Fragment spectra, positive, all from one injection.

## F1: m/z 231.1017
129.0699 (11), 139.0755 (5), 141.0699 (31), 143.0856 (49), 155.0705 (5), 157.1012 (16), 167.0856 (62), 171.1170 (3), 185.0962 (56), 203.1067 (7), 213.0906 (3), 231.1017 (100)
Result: Composition C14H15O3+; not identified further. tR 391 s.
Annotated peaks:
231.1017 = precursor
213.0906 = C14H13O2+ loss of H2O
203.1067 = C13H15O2+ loss of CO
185.0962 = C13H13O+ loss of CH2O2
167.0856 = C13H11+ loss of CH2O2 + H2O
157.1012 = C12H13+ loss of C2H2O3
155.0705 = C8H11O3+ loss of C6H4
143.0856 = C11H11+ loss of C3H4O3
141.0699 = C11H9+ loss of C3H6O3
139.0755 = C8H11O2+ loss of C6H4O
129.0699 = C10H9+

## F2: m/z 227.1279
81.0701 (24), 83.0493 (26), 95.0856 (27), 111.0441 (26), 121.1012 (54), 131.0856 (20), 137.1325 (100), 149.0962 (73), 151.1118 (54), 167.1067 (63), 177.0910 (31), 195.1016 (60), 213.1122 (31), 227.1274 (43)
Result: Ion C12H19O4+, likely [M+H]+ of C12H18O4; structure open. tR 391 s.
Annotated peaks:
227.1274 = precursor
213.1122 = C11H17O4+ loss of CH2
195.1016 = C11H15O3+ loss of CH4O
177.0910 = C11H13O2+ loss of CH6O2
167.1067 = C10H15O2+ loss of C2H4O2
151.1118 = C10H15O+ loss of C2H4O3
149.0962 = C10H13O+ loss of C2H6O3
137.1325 = C10H17+ loss of C2H2O4
131.0856 = C10H11+ loss of C2H8O4
121.1012 = C9H13+
111.0441 = C6H7O2+
95.0856 = C7H11+
83.0493 = C5H7O+
81.0701 = C6H9+

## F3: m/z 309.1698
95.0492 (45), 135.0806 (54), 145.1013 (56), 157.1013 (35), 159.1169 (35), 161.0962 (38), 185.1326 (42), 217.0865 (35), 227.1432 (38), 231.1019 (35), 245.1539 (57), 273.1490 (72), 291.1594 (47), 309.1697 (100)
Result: Ion C17H25O5+, likely [M+H]+ of C17H24O5; structure open. tR 392 s.
Annotated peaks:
309.1697 = precursor
291.1594 = C17H23O4+ loss of H2O
273.1490 = C17H21O3+ loss of 2 H2O
245.1539 = C16H21O2+ loss of CH2O2 + H2O
231.1019 = C14H15O3+ loss of C3H10O2
227.1432 = C16H19O+ loss of CH6O4
185.1326 = C14H17+
161.0962 = C11H13O+
159.1169 = C12H15+
157.1013 = C12H13+
145.1013 = C11H13+
135.0806 = C9H11O+
95.0492 = C6H7O+

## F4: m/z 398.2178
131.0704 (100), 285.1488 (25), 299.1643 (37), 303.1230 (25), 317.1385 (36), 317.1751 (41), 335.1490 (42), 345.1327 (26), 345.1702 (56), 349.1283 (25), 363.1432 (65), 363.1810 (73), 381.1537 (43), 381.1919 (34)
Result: Ion C20H32NO7+, likely [M+NH4]+ of C20H28O7; structure open. tR 393 s.
Annotated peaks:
381.1919 = C20H29O7+ loss of NH3
363.1810 = C20H27O6+ loss of H2O + NH3
345.1702 = C20H25O5+ loss of 2 H2O + NH3
335.1490 = C18H23O6+ loss of C2H9NO
317.1751 = C19H25O4+ loss of CH7NO3
317.1385 = C18H21O5+ loss of C2H11NO2
303.1230 = C17H19O5+ loss of C3H13NO2
299.1643 = C19H23O3+ loss of CH9NO4
285.1488 = C18H21O3+
131.0704 = C6H11O3+

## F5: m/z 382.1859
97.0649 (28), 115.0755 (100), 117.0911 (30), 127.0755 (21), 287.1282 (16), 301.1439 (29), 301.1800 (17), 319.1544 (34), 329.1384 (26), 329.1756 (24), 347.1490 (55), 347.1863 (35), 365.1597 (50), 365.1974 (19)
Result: Ion C19H28NO7+, likely [M+NH4]+ of C19H24O7; structure open. tR 393 s.
Annotated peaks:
365.1597 = C19H25O7+ loss of NH3
347.1490 = C19H23O6+ loss of H2O + NH3
329.1384 = C19H21O5+ loss of 2 H2O + NH3
319.1544 = C18H23O5+ loss of CH5NO2
301.1439 = C18H21O4+ loss of CH7NO3
287.1282 = C17H19O4+ loss of C2H9NO3
127.0755 = C7H11O2+
117.0911 = C6H13O2+
115.0755 = C6H11O2+
97.0649 = C6H9O+

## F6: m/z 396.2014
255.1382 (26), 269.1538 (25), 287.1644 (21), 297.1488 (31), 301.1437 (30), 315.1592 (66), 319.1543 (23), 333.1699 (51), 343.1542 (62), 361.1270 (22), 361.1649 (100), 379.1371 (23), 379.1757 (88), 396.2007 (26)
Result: Ion C20H30NO7+, likely [M+NH4]+ of C20H26O7; structure open. tR 394 s.
Annotated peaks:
396.2007 = precursor
379.1757 = C20H27O7+ loss of NH3
361.1649 = C20H25O6+ loss of H2O + NH3
343.1542 = C20H23O5+ loss of 2 H2O + NH3
333.1699 = C19H25O5+ loss of CH5NO2
319.1543 = C18H23O5+ loss of C2H7NO2
315.1592 = C19H23O4+ loss of CH7NO3
301.1437 = C18H21O4+ loss of C2H9NO3
297.1488 = C19H21O3+ loss of CH9NO4
287.1644 = C18H23O3+
269.1538 = C18H21O2+
255.1382 = C17H19O2+

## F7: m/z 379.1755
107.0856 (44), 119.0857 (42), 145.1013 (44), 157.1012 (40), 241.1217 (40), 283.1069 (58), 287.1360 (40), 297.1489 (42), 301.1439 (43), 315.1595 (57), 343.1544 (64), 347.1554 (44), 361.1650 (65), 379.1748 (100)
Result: Ion C20H27O7+, likely [M+H]+ of C20H26O7; structure open. tR 395 s.
Annotated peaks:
379.1748 = precursor
361.1650 = C20H25O6+ loss of H2O
343.1544 = C20H23O5+ loss of 2 H2O
315.1595 = C19H23O4+ loss of CH2O2 + H2O
301.1439 = C18H21O4+ loss of C2H6O3
297.1489 = C19H21O3+ loss of CH6O4
241.1217 = C16H17O2+
157.1012 = C12H13+
145.1013 = C11H13+
119.0857 = C9H11+
107.0856 = C8H11+

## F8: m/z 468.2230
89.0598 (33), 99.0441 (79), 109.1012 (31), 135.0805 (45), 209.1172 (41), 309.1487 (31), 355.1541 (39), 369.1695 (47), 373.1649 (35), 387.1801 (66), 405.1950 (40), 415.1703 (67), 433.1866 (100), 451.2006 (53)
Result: Composition C23H34NO9+; not identified further. tR 396 s.
Annotated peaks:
433.1866 = C23H29O8+ loss of H2O + NH3
387.1801 = C22H27O6+ loss of CH7NO3
373.1649 = C21H25O6+ loss of C2H9NO3
369.1695 = C22H25O5+ loss of CH9NO4
355.1541 = C21H23O5+
309.1487 = C20H21O3+
209.1172 = C12H17O3+
135.0805 = C9H11O+
109.1012 = C8H13+
99.0441 = C5H7O2+
89.0598 = C4H9O2+

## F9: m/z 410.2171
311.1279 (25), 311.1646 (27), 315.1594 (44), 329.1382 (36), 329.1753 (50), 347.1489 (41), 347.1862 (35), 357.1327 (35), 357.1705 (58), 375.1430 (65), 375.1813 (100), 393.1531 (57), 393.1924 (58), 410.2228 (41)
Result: Ion C21H32NO7+, likely [M+NH4]+ of C21H28O7; structure open. tR 396 s.
Annotated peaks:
375.1813 = C21H27O6+ loss of H2O + NH3
357.1705 = C21H25O5+ loss of 2 H2O + NH3
347.1862 = C20H27O5+ loss of CH5NO2
347.1489 = C19H23O6+ loss of C2H9NO
329.1753 = C20H25O4+ loss of CH7NO3
329.1382 = C19H21O5+ loss of C2H11NO2
315.1594 = C19H23O4+ loss of C2H9NO3
311.1646 = C20H23O3+ loss of CH9NO4
311.1279 = C19H19O4+ loss of C2H13NO3

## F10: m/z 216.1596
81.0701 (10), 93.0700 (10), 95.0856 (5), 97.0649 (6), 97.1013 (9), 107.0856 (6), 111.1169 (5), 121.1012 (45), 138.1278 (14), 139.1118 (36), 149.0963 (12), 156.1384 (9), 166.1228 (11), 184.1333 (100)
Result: Ion C11H22NO3+, likely [M+H]+ of C11H21NO3; structure open. Class: Fatty Acyls. tR 397 s.
Annotated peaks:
184.1333 = C10H18NO2+ loss of CH4O
166.1228 = C10H16NO+ loss of CH6O2
156.1384 = C9H18NO+ loss of C2H4O2
149.0963 = C10H13O+ loss of CH9NO2
139.1118 = C9H15O+ loss of C2H7NO2
138.1278 = C9H16N+ loss of C2H6O3
121.1012 = C9H13+ loss of C2H9NO3
111.1169 = C8H15+
107.0856 = C8H11+
97.1013 = C7H13+
97.0649 = C6H9O+
95.0856 = C7H11+
93.0700 = C7H9+
81.0701 = C6H9+

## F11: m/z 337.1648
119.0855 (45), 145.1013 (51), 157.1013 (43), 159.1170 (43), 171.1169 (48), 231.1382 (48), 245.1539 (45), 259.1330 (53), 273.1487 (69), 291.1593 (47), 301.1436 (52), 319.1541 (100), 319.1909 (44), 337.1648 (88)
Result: Ion C18H25O6+, likely [M+H]+ of C18H24O6; structure open. tR 397 s.
Annotated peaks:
337.1648 = precursor
319.1541 = C18H23O5+ loss of H2O
301.1436 = C18H21O4+ loss of 2 H2O
291.1593 = C17H23O4+ loss of CH2O2
273.1487 = C17H21O3+ loss of CH2O2 + H2O
259.1330 = C16H19O3+ loss of C2H6O3
245.1539 = C16H21O2+ loss of C2H4O4
231.1382 = C15H19O2+
171.1169 = C13H15+
159.1170 = C12H15+
157.1013 = C12H13+
145.1013 = C11H13+
119.0855 = C9H11+

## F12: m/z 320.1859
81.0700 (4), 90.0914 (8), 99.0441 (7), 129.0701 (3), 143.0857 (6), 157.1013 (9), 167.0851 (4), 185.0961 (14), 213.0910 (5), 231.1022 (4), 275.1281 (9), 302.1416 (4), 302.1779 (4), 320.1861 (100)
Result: Composition C18H26NO4+; not identified further. tR 398 s.
Annotated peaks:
320.1861 = precursor
275.1281 = C16H19O4+ loss of C2H7N
231.1022 = C14H15O3+ loss of C4H11NO
185.0961 = C13H13O+
167.0851 = C13H11+
157.1013 = C12H13+
143.0857 = C11H11+
129.0701 = C10H9+
99.0441 = C5H7O2+
90.0914 = C4H12NO+
81.0700 = C6H9+

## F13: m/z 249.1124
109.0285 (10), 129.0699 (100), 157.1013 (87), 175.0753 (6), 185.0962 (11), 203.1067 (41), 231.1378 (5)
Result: Composition C14H17O4+; not identified further. tR 398 s.
Annotated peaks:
203.1067 = C13H15O2+ loss of CH2O2
185.0962 = C13H13O+ loss of CH2O2 + H2O
175.0753 = C11H11O2+ loss of C3H6O2
157.1013 = C12H13+ loss of C2H4O4
129.0699 = C10H9+
109.0285 = C6H5O2+

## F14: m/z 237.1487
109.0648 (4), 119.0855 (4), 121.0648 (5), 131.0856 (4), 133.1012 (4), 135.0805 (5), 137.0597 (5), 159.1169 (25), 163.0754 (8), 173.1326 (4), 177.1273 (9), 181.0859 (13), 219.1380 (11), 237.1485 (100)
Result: Ion C14H21O3+, likely [M+H]+ of C14H20O3; structure open. tR 399 s.
Annotated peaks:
237.1485 = precursor
219.1380 = C14H19O2+ loss of H2O
181.0859 = C10H13O3+ loss of C4H8
177.1273 = C12H17O+ loss of C2H4O2
173.1326 = C13H17+ loss of CH2O2 + H2O
163.0754 = C10H11O2+ loss of C4H10O
159.1169 = C12H15+ loss of C2H6O3
137.0597 = C8H9O2+
135.0805 = C9H11O+
133.1012 = C10H13+
131.0856 = C10H11+
121.0648 = C8H9O+
119.0855 = C9H11+
109.0648 = C7H9O+

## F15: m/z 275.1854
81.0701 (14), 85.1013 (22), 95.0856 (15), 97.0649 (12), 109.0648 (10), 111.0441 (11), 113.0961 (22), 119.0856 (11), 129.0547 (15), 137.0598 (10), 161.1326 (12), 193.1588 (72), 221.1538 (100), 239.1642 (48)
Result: Ion C14H27O5+, likely [M+H]+ of C14H26O5; structure open. tR 400 s.
Annotated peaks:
239.1642 = C14H23O3+ loss of 2 H2O
221.1538 = C14H21O2+ loss of 3 H2O
193.1588 = C13H21O+ loss of CH6O4
161.1326 = C12H17+
137.0598 = C8H9O2+
129.0547 = C6H9O3+
119.0856 = C9H11+
113.0961 = C7H13O+
111.0441 = C6H7O2+
109.0648 = C7H9O+
97.0649 = C6H9O+
95.0856 = C7H11+
85.1013 = C6H13+
81.0701 = C6H9+

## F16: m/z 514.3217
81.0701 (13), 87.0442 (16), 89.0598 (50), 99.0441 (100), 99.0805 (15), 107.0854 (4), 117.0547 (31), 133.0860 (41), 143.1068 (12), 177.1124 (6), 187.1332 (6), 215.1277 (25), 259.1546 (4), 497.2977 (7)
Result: Ion C23H48NO11+, likely [M+NH4]+ of C23H44O11; structure open. tR 401 s.
Annotated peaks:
259.1546 = C13H23O5+
215.1277 = C11H19O4+
187.1332 = C10H19O3+
177.1124 = C8H17O4+
143.1068 = C8H15O2+
133.0860 = C6H13O3+
117.0547 = C5H9O3+
107.0854 = C8H11+
99.0805 = C6H11O+
99.0441 = C5H7O2+
89.0598 = C4H9O2+
87.0442 = C4H7O2+
81.0701 = C6H9+

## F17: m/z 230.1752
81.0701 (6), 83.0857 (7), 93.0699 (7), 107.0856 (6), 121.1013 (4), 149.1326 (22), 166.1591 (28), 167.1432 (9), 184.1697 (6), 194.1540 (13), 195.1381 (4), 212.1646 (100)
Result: Ion C12H24NO3+, likely [M+H]+ of C12H23NO3; structure open. Class: Fatty Acyls. tR 401 s.
Annotated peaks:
212.1646 = C12H22NO2+ loss of H2O
195.1381 = C12H19O2+ loss of H2O + NH3
194.1540 = C12H20NO+ loss of 2 H2O
184.1697 = C11H22NO+ loss of CH2O2
167.1432 = C11H19O+ loss of CH5NO2
166.1591 = C11H20N+ loss of CH2O2 + H2O
149.1326 = C11H17+ loss of CH7NO3
121.1013 = C9H13+
107.0856 = C8H11+
93.0699 = C7H9+
83.0857 = C6H11+
81.0701 = C6H9+
Candidates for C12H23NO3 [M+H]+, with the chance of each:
12-amino-12-oxododecanoic acid, NC(=O)CCCCCCCCCCC(=O)O (in silico): 21%
something else: 79%

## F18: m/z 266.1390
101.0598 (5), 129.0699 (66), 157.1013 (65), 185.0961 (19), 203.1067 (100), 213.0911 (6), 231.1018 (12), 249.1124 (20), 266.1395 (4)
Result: Ion C14H20NO4+, likely [M+NH4]+ of C14H16O4; structure open. tR 402 s.
Annotated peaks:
266.1395 = precursor
249.1124 = C14H17O4+ loss of NH3
231.1018 = C14H15O3+ loss of H2O + NH3
213.0911 = C14H13O2+ loss of 2 H2O + NH3
203.1067 = C13H15O2+ loss of CH5NO2
185.0961 = C13H13O+ loss of CH7NO3
157.1013 = C12H13+
129.0699 = C10H9+
101.0598 = C5H9O2+

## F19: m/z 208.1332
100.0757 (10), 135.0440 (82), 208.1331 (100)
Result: Composition C12H18NO2+; not identified further. Class: Benzene and substituted derivatives. tR 403 s.
Annotated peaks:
208.1331 = precursor
135.0440 = C8H7O2+ loss of C4H11N
100.0757 = C5H10NO+

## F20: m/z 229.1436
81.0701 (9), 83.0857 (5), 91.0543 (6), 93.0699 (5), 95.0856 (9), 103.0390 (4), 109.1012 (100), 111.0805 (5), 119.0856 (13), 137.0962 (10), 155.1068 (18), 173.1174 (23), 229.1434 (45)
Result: Ion C12H21O4+, likely [M+H]+ of C12H20O4; structure open. tR 403 s.
Annotated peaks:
229.1434 = precursor
173.1174 = C9H17O3+ loss of C3H4O
155.1068 = C9H15O2+ loss of C3H6O2
137.0962 = C9H13O+ loss of C3H8O3
119.0856 = C9H11+
111.0805 = C7H11O+
109.1012 = C8H13+
103.0390 = C4H7O3+
95.0856 = C7H11+
93.0699 = C7H9+
91.0543 = C7H7+
83.0857 = C6H11+
81.0701 = C6H9+

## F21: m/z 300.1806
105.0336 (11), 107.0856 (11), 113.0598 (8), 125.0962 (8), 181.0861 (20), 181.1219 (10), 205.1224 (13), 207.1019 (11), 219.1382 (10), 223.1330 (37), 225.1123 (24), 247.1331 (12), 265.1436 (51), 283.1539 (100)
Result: Ion C15H26NO5+, likely [M+NH4]+ of C15H22O5; structure open. tR 404 s.
Annotated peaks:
283.1539 = C15H23O5+ loss of NH3
265.1436 = C15H21O4+ loss of H2O + NH3
247.1331 = C15H19O3+ loss of 2 H2O + NH3
225.1123 = C12H17O4+ loss of C3H9NO
223.1330 = C13H19O3+ loss of C2H7NO2
219.1382 = C14H19O2+ loss of CH7NO3
207.1019 = C12H15O3+ loss of C3H11NO2
205.1224 = C13H17O2+ loss of C2H9NO3
181.1219 = C11H17O2+
181.0861 = C10H13O3+
125.0962 = C8H13O+
113.0598 = C6H9O2+
107.0856 = C8H11+
105.0336 = C7H5O+

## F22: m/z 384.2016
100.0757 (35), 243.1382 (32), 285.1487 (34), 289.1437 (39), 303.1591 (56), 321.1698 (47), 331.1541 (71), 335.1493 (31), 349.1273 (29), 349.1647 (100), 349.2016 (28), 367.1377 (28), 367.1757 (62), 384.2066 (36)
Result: Composition C19H30NO7+; not identified further. tR 404 s.
Annotated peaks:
367.1757 = C19H27O7+ loss of NH3
349.1647 = C19H25O6+ loss of H2O + NH3
335.1493 = C18H23O6+ loss of CH7NO
331.1541 = C19H23O5+ loss of 2 H2O + NH3
321.1698 = C18H25O5+ loss of CH5NO2
303.1591 = C18H23O4+ loss of CH7NO3
289.1437 = C17H21O4+ loss of C2H9NO3
285.1487 = C18H21O3+ loss of CH9NO4
243.1382 = C16H19O2+

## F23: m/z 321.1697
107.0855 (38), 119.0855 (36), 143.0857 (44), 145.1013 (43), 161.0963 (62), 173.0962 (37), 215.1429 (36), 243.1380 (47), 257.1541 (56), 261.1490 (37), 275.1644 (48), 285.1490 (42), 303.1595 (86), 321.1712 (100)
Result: Composition C18H25O5+; not identified further. tR 405 s.
Annotated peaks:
321.1712 = precursor
303.1595 = C18H23O4+ loss of H2O
285.1490 = C18H21O3+ loss of 2 H2O
275.1644 = C17H23O3+ loss of CH2O2
261.1490 = C16H21O3+ loss of C2H4O2
257.1541 = C17H21O2+ loss of CH2O2 + H2O
243.1380 = C16H19O2+ loss of C2H6O3
215.1429 = C15H19O+
173.0962 = C12H13O+
161.0963 = C11H13O+
145.1013 = C11H13+
143.0857 = C11H11+
119.0855 = C9H11+
107.0855 = C8H11+

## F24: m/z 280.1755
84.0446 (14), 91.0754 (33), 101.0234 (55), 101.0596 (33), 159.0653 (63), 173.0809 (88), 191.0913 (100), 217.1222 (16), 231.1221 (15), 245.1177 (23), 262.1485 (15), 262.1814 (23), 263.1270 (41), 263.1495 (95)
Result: Ion C12H26NO6+, likely [M+NH4]+ of C12H22O6; structure open. tR 405 s.
Annotated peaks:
263.1495 = C12H23O6+ loss of NH3
231.1221 = C11H19O5+ loss of CH7NO
191.0913 = C8H15O5+ loss of C4H11NO
101.0596 = C5H9O2+
101.0234 = C4H5O3+
91.0754 = C4H11O2+

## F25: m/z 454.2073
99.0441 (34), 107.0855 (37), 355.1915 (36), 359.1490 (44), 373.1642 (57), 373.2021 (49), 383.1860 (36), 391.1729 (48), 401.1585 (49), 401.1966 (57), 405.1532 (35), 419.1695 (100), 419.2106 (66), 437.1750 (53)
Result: Ion C22H32NO9+, likely [M+NH4]+ of C22H28O9; structure open. tR 406 s.
Annotated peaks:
419.1695 = C22H27O8+ loss of H2O + NH3
401.1585 = C22H25O7+ loss of 2 H2O + NH3
373.1642 = C21H25O6+ loss of CH7NO3
359.1490 = C20H23O6+ loss of C2H9NO3
107.0855 = C8H11+
99.0441 = C5H7O2+

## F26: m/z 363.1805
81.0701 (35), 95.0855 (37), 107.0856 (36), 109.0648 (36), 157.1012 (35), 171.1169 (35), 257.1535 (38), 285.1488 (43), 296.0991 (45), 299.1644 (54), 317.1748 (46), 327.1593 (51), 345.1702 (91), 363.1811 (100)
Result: Composition C20H27O6+; not identified further. tR 407 s.
Annotated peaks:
363.1811 = precursor
345.1702 = C20H25O5+ loss of H2O
327.1593 = C20H23O4+ loss of 2 H2O
317.1748 = C19H25O4+ loss of CH2O2
299.1644 = C19H23O3+ loss of CH2O2 + H2O
285.1488 = C18H21O3+ loss of C2H6O3
257.1535 = C17H21O2+
171.1169 = C13H15+
157.1012 = C12H13+
109.0648 = C7H9O+
107.0856 = C8H11+
95.0855 = C7H11+
81.0701 = C6H9+

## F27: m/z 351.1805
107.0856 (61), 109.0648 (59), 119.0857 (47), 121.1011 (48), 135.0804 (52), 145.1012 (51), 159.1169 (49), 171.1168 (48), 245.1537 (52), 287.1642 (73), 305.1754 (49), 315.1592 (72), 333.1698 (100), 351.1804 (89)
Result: Composition C19H27O6+; not identified further. tR 409 s.
Annotated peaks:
351.1804 = precursor
333.1698 = C19H25O5+ loss of H2O
315.1592 = C19H23O4+ loss of 2 H2O
305.1754 = C18H25O4+ loss of CH2O2
287.1642 = C18H23O3+ loss of CH2O2 + H2O
245.1537 = C16H21O2+
171.1168 = C13H15+
159.1169 = C12H15+
145.1012 = C11H13+
135.0804 = C9H11O+
121.1011 = C9H13+
119.0857 = C9H11+
109.0648 = C7H9O+
107.0856 = C8H11+

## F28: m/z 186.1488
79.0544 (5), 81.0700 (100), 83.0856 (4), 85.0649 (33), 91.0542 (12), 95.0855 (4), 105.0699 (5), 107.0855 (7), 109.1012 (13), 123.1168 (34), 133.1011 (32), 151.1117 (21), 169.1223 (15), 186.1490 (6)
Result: Composition C10H20NO2+; not identified further. tR 409 s.
Annotated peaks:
186.1490 = precursor
169.1223 = C10H17O2+ loss of NH3
151.1117 = C10H15O+ loss of H2O + NH3
133.1011 = C10H13+ loss of 2 H2O + NH3
123.1168 = C9H15+ loss of CH5NO2
109.1012 = C8H13+ loss of C2H7NO2
107.0855 = C8H11+ loss of C2H9NO2
105.0699 = C8H9+ loss of C2H11NO2
95.0855 = C7H11+ loss of C3H9NO2
91.0542 = C7H7+ loss of C3H13NO2
85.0649 = C5H9O+
83.0856 = C6H11+
81.0700 = C6H9+
79.0544 = C6H7+

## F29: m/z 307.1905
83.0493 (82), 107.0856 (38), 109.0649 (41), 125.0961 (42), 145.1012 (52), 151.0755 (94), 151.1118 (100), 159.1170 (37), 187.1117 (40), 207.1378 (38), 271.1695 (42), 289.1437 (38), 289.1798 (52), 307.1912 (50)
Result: Composition C18H27O4+; not identified further. tR 409 s.
Annotated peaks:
307.1912 = precursor
289.1798 = C18H25O3+ loss of H2O
271.1695 = C18H23O2+ loss of 2 H2O
207.1378 = C13H19O2+
187.1117 = C13H15O+
159.1170 = C12H15+
151.1118 = C10H15O+
151.0755 = C9H11O2+
145.1012 = C11H13+
125.0961 = C8H13O+
109.0649 = C7H9O+
107.0856 = C8H11+
83.0493 = C5H7O+

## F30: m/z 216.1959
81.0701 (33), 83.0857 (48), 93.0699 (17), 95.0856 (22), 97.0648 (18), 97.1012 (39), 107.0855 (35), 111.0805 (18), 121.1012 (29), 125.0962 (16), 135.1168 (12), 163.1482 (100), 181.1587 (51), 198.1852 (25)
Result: Composition C12H26NO2+; not identified further. tR 410 s.
Annotated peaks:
198.1852 = C12H24NO+ loss of H2O
181.1587 = C12H21O+ loss of H2O + NH3
163.1482 = C12H19+ loss of 2 H2O + NH3
135.1168 = C10H15+ loss of C2H11NO2
121.1012 = C9H13+ loss of C3H13NO2
111.0805 = C7H11O+
107.0855 = C8H11+
97.1012 = C7H13+
97.0648 = C6H9O+
95.0856 = C7H11+
93.0699 = C7H9+
83.0857 = C6H11+
81.0701 = C6H9+

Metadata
Source given for the study: environmental samples
Instrument: Q Exactive
Study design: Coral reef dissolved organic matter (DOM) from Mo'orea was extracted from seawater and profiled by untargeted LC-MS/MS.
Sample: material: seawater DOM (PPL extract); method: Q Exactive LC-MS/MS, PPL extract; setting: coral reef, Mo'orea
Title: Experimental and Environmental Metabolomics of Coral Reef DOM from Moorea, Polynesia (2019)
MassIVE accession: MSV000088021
